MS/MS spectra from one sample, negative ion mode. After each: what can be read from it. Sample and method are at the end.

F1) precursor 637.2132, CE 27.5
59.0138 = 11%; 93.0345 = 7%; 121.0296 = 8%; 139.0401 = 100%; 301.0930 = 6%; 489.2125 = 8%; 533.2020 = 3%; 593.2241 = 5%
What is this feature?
Likely formula C30H38O15 ([M-H]-, ion C30H37O15-).
Peak formulas, by exact mass: m/z 59.0138 C2H3O2-; m/z 93.0345 C6H5O-; m/z 121.0296 C7H5O2-; m/z 139.0401 C7H7O3-; m/z 301.0930 C13H17O8-; m/z 489.2125 C26H33O9- (loss of C4H4O6); m/z 593.2241 C29H37O13- (loss of CO2)

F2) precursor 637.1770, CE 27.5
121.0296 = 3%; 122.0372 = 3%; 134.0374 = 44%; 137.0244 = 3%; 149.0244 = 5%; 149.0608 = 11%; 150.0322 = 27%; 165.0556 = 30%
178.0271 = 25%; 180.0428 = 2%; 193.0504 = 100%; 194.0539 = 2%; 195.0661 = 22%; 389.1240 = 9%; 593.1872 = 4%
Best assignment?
Likely formula C29H34O16 ([M-H]-, ion C29H33O16-).
Peak formulas, by exact mass: m/z 134.0374 C8H6O2-•; m/z 149.0244 C8H5O3-; m/z 149.0608 C9H9O2-; m/z 150.0322 C8H6O3-•; m/z 165.0556 C9H9O3-; m/z 178.0271 C9H6O4-•; m/z 193.0504 C10H9O4-; m/z 195.0661 C10H11O4-; m/z 389.1240 C20H21O8-

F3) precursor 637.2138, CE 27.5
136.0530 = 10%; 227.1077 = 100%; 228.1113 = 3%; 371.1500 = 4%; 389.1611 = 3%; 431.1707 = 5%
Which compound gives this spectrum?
Ion formula probably C30H37O15-.
Peak formulas, by exact mass: m/z 227.1077 C15H15O2-; m/z 431.1707 C23H27O8-

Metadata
Source given for the study: Stemona japonica
Instrument: Q Exactive
Study: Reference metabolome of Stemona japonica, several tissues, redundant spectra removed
